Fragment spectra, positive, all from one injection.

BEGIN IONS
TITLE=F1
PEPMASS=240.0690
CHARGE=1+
240.069 216 precursor
222.059 187 C11H12NO2S+
208.043 278 C10H10NO2S+
190.032 999 C10H8NOS+
178.032 66 C9H8NOS+
120.045 99 C7H6NO+
103.022 78 C4H7OS+
END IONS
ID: C11H14NO3S+; most likely C11H13NO3S as [M+H]+. No structure assigned. (p = 0.97). RT = 409 s.
Structure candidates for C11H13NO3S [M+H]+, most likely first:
  COC(O)C1CSC(c2ccccc2O)=N1 (in silico) (9%)
  COCC1(O)CSC(c2ccccc2O)=N1 (in silico) (4%)
  COC1(CO)CSC(c2ccccc2O)=N1 (in silico) (3%)
  COC1SC(c2ccccc2O)=NC1CO (in silico) (3%)
  something else (81%)

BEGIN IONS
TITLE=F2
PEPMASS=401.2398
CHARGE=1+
401.240 523 precursor
201.124 999 C9H17N2O3+
183.113 128 C9H15N2O2+
166.086 83 C9H12NO2+
165.102 170 C9H13N2O+
154.086 154 C8H12NO2+
137.107 69 C8H13N2+
102.092 323 C5H12NO+
100.040 292 C4H6NO2+
84.081 589 C5H10N+
END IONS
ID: Composition C18H33N4O6+; not identified further. (p = 1.00). RT = 311 s

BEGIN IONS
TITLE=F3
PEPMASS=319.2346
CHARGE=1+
319.234 773 precursor
201.124 999 C9H17N2O3+
165.103 104 C9H13N2O+
154.086 127 C8H12NO2+
138.092 84 C8H12NO+
137.108 71 C8H13N2+
119.118 169 C5H15N2O+
102.092 414 C5H12NO+
100.040 236 C4H6NO2+
84.082 437 C5H10N+
END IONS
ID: C14H31N4O4+; most likely C14H30N4O4 as [M+H]+. No structure assigned. (p = 0.93). RT = 295 s.
Structure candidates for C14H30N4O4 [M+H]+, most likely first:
  NCCCCCN(O)C(=O)CCC(=O)NCCCCCNO (in silico) (17%)
  NCCCCCN(O)C(=O)CCC(=O)N(O)CCCCCN (in silico) (4%)
  something else (79%)

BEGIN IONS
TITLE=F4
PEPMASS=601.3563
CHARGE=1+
601.356 699 precursor
401.240 527 C18H33N4O6+
201.124 999 C9H17N2O3+
183.113 225 C9H15N2O2+
166.087 137 C9H12NO2+
165.102 193 C9H13N2O+
154.086 177 C8H12NO2+
102.092 261 C5H12NO+
100.040 300 C4H6NO2+
84.081 594 C5H10N+
END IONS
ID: [M+H]+, C27H48N6O9, N1(O)CCCCCNC(=O)CCC(=O)N(O)CCCCCNC(=O)CCC(=O)N(O)CCCCCNC(=O)CCC1=O, deferrioxamine E [level 2]. RT = 325 s

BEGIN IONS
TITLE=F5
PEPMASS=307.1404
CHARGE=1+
307.140 370 precursor
261.135 999 C13H17N4O2+
243.124 91 C13H15N4O+
194.056 510 C8H8N3O3+
193.072 393 C8H9N4O2+
166.061 325 C7H8N3O2+
END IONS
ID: C14H19N4O4+; most likely C14H18N4O4 as [M+H]+. No structure assigned. (p = 0.97). RT = 349 s.
Structure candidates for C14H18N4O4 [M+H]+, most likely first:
  CCC(C)C(NC(=O)c1cc(C)c2c(=O)[nH][nH]c2n1)C(=O)O (in silico) (14%)
  something else (86%)

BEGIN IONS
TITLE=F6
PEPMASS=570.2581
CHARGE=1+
570.256 999 precursor
526.230 346 C26H32N5O7+
434.238 77
351.204 85 C17H27N4O4+
332.161 116 C17H22N3O4+
277.119 677 C14H17N2O4+
233.092 534 C12H13N2O3+
192.065 267 C10H10NO3+
141.102 507 C7H13N2O+
137.024 225 C7H5O3+
END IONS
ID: Composition C28H36N5O8+; not identified further. (p = 0.92). RT = 458 s

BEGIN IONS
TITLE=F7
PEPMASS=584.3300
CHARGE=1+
501.255 81 C22H37N4O9+
301.140 197 C13H21N2O6+
283.129 121 C13H19N2O5+
201.124 146 C9H17N2O3+
184.097 54 C9H14NO3+
166.086 999 C9H12NO2+
138.091 47 C8H12NO+
84.081 86 C5H10N+
END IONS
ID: Composition C27H46N5O9+; not identified further. (p = 0.97). RT = 344 s

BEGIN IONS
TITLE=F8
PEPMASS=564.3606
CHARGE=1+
547.331 97
177.112 149 C8H17O4+ (*CCOCCOCCOCCO)
133.086 598 C6H13O3+ (*CCOCCOCCO)
89.060 999 C4H9O2+ (*CCOCCO)
87.045 110 C4H7O2+
END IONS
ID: Putatively dodecaethylene glycol (C24H50O13, [M+NH4]+): OCCOCCOCCOCCOCCOCCOCCOCCOCCOCCOCCOCCO. RT = 302 s

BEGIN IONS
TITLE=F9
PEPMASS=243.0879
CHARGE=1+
243.088 999 precursor
218.093 13
216.077 120 C11H10N3O2+
200.082 27 C11H10N3O+
198.065 21
174.103 8
172.087 130 C10H10N3+
145.076 7 C9H9N2+
END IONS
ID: Composition C12H11N4O2+; not identified further. May be an in-source fragment. (p = 1.00). RT = 342 s

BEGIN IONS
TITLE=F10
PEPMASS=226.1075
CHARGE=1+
226.107 95 precursor
184.061 210 C8H10NO4+
180.102 140 C10H14NO2+
138.055 999 C7H8NO2+
94.066 47 C6H8N+
END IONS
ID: Composition C11H16NO4+; not identified further. (p = 1.00). RT = 338 s

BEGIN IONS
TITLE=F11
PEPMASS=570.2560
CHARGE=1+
570.256 999 precursor
552.246 137 C28H34N5O7+
526.230 471 C26H32N5O7+
508.219 120 C26H30N5O6+
434.240 122 C21H32N5O5+
277.118 793 C14H17N2O4+
233.092 639 C12H13N2O3+
192.066 284 C10H10NO3+
141.102 708 C7H13N2O+
137.023 152 C7H5O3+
END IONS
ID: Composition C28H36N5O8+; not identified further. (p = 0.92). RT = 453 s

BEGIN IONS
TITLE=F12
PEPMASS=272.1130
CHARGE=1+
226.108 909 C11H16NO4+
208.097 45 C11H14NO3+
184.061 600 C8H10NO4+
180.102 198 C10H14NO2+
168.102 52 C9H14NO2+
150.091 49 C9H12NO+
138.055 999 C7H8NO2+
END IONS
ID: C12H18NO6+; most likely C12H17NO6 as [M+H]+. No structure assigned. (p = 0.95). RT = 333 s

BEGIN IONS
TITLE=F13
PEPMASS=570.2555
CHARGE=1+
570.255 999 precursor
526.229 587 C26H32N5O7+
508.218 120 C26H30N5O6+
332.161 114 C17H22N3O4+
320.159 164
277.118 917 C14H17N2O4+
233.092 707 C12H13N2O3+
192.066 364 C10H10NO3+
141.102 865 C7H13N2O+
137.023 197 C7H5O3+
END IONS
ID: Composition C28H36N5O8+; not identified further. (p = 0.92). RT = 443 s

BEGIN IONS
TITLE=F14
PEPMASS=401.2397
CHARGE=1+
401.240 482 precursor
201.124 999 C9H17N2O3+
183.113 148 C9H15N2O2+
166.086 71 C9H12NO2+
165.102 164 C9H13N2O+
154.086 140 C8H12NO2+
138.091 78 C8H12NO+
102.092 254 C5H12NO+
100.040 242 C4H6NO2+
84.081 519 C5H10N+
END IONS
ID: Composition C18H33N4O6+; not identified further. (p = 1.00). RT = 321 s

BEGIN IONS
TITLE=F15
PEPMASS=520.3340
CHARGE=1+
503.307 180 C22H47O12+
302.143 48
177.112 191 C8H17O4+ (*CCOCCOCCOCCO)
133.086 739 C6H13O3+ (*CCOCCOCCO)
89.060 999 C4H9O2+ (*CCOCCO)
87.045 84 C4H7O2+
END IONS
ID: [M+NH4]+, C22H46O12, OCCOCCOCCOCCOCCOCCOCCOCCOCCOCCOCCO, undecaethylene glycol [level 2] A positional isomer or stereoisomer could give the same spectrum. RT = 301 s

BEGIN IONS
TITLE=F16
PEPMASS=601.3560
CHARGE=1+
601.356 641 precursor
401.240 485 C18H33N4O6+
201.123 999 C9H17N2O3+
183.113 205 C9H15N2O2+
166.086 143 C9H12NO2+
165.102 200 C9H13N2O+
154.086 176 C8H12NO2+
102.092 259 C5H12NO+
100.040 295 C4H6NO2+
84.081 597 C5H10N+
END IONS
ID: C27H48N6O9, seen as [M+H]+. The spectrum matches deferrioxamine E, O=C1CCC(=O)N(O)CCCCCNC(=O)CCC(=O)N(O)CCCCCNC(=O)CCC(=O)N(O)CCCCCN1 (MSI level 2). Isomers are not excluded. RT = 315 s

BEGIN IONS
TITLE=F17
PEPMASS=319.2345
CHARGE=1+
319.234 688 precursor
201.124 999 C9H17N2O3+
165.102 101 C9H13N2O+
154.087 114 C8H12NO2+
138.092 55 C8H12NO+
137.108 56 C8H13N2+
119.118 144 C5H15N2O+
102.092 356 C5H12NO+
100.040 253 C4H6NO2+
84.081 328 C5H10N+
END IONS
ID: C14H31N4O4+; most likely C14H30N4O4 as [M+H]+. No structure assigned. (p = 0.93). RT = 289 s.
Structure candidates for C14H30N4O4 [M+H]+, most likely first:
  NCCCCCN(O)C(=O)CCC(=O)NCCCCCNO (in silico) (17%)
  NCCCCCN(O)C(=O)CCC(=O)N(O)CCCCCN (in silico) (4%)
  something else (79%)

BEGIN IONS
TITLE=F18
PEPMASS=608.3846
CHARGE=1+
591.360 82 C26H55O14+
221.140 41
177.112 141 C8H17O4+ (*CCOCCOCCOCCO)
133.086 655 C6H13O3+ (*CCOCCOCCO)
89.060 999 C4H9O2+ (*CCOCCO)
87.045 106 C4H7O2+
END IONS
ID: [M+NH4]+ of C26H54O14: HO-PEG13-OH, OCCOCCOCCOCCOCCOCCOCCOCCOCCOCCOCCOCCOCCO. Class: Organooxygen compounds. (p = 0.97). RT = 313 s.
Structure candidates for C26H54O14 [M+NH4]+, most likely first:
  HO-PEG13-OH, OCCOCCOCCOCCOCCOCCOCCOCCOCCOCCOCCOCCOCCO (97%)
  something else (3%)

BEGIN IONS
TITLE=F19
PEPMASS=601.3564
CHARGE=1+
601.356 641 precursor
401.240 472 C18H33N4O6+
201.124 999 C9H17N2O3+
183.113 223 C9H15N2O2+
166.086 139 C9H12NO2+
165.102 186 C9H13N2O+
154.086 150 C8H12NO2+
102.092 237 C5H12NO+
100.040 265 C4H6NO2+
84.081 569 C5H10N+
END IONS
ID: [M+H]+, C27H48N6O9, O=C1CCC(=O)N(O)CCCCCNC(=O)CCC(=O)N(O)CCCCCNC(=O)CCC(=O)N(O)CCCCCN1, deferrioxamine E [level 2] Isomers are not excluded. RT = 330 s

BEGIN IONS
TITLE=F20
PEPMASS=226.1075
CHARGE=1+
226.108 86 precursor
184.061 201 C8H10NO4+
180.102 142 C10H14NO2+
161.970 45
161.945 60
138.055 999 C7H8NO2+
94.066 42 C6H8N+
END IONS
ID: C11H16NO4+; most likely C11H15NO4 as [M+H]+. No structure assigned. (p = 0.97). RT = 333 s

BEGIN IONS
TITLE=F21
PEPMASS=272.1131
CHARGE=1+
226.107 958 C11H16NO4+
208.097 45 C11H14NO3+
184.061 625 C8H10NO4+
180.102 216 C10H14NO2+
168.102 56 C9H14NO2+
150.091 50 C9H12NO+
138.055 999 C7H8NO2+
END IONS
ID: C12H18NO6+; most likely C12H17NO6 as [M+H]+. No structure assigned. (p = 0.95). RT = 343 s

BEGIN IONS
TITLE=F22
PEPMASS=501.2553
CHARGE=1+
301.139 999 C13H21N2O6+
283.129 519 C13H19N2O5+
201.124 786 C9H17N2O3+
184.097 237 C9H14NO3+
183.113 99 C9H15N2O2+
165.102 178 C9H13N2O+
154.086 181 C8H12NO2+
102.092 251 C5H12NO+
100.040 218 C4H6NO2+
84.081 451 C5H10N+
END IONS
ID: C22H37N4O9+; most likely C22H36N4O9 as [M+H]+. No structure assigned. (p = 0.91). RT = 318 s.
Structure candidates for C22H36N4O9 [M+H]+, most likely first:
  O=C1CCC(=O)OC(=O)CCC(=O)N(O)CCCCCNC(=O)CCC(=O)N(O)CCCCCN1 (in silico) (16%)
  something else (84%)

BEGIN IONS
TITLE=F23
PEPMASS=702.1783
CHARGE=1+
242.066 50 C10H12NO6+
238.071 999 C11H12NO5+
224.056 545 C10H10NO5+
206.045 186 C10H8NO4+
196.061 166 C9H10NO4+
178.050 153 C9H8NO3+
150.055 43 C8H8NO2+
137.023 326 C7H5O3+
END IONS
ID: Composition C31H32N3O16+; not identified further. (p = 0.97). RT = 397 s

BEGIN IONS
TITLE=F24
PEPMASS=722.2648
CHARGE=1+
722.266 633 precursor
704.257 999 C37H32F2N9O4+
277.118 427
275.104 186
233.094 242 C9H14FN2O4+
194.081 887 C10H12NO3+
192.066 320 C10H10NO3+
164.072 203
141.103 662 C7H13N2O+
137.023 622 C7H5O3+
END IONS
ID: Formula only (level 4): C37H33F2N9O5, [M+H]+. RT = 450 s

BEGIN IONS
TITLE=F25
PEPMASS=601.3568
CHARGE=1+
601.356 675 precursor
401.240 453 C18H33N4O6+
283.129 150 C13H19N2O5+
201.124 999 C9H17N2O3+
183.113 209 C9H15N2O2+
165.103 206 C9H13N2O+
154.086 170 C8H12NO2+
102.092 300 C5H12NO+
100.040 352 C4H6NO2+
84.081 623 C5H10N+
END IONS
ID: [M+H]+ of deferrioxamine E (C27H48N6O9); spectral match. O=C1CCC(=O)N(O)CCCCCNC(=O)CCC(=O)N(O)CCCCCNC(=O)CCC(=O)N(O)CCCCCN1. RT = 310 s

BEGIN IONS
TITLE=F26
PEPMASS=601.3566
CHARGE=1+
601.356 615 precursor
401.240 434 C18H33N4O6+
201.124 999 C9H17N2O3+
183.113 157 C9H15N2O2+
166.086 140 C9H12NO2+
165.102 178 C9H13N2O+
154.086 145 C8H12NO2+
102.092 236 C5H12NO+
100.040 301 C4H6NO2+
84.081 625 C5H10N+
END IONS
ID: Level 2: deferrioxamine E | C27H48N6O9 | [M+H]+ | O=C1CCC(=O)N(O)CCCCCNC(=O)CCC(=O)N(O)CCCCCNC(=O)CCC(=O)N(O)CCCCCN1 Regioisomers cannot be ruled out by MS2. RT = 335 s

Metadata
Mass spectrometer: Q Exactive
Dose: 100 uM iron
Material: siderophore standard mixture
Run type: standard
Dataset: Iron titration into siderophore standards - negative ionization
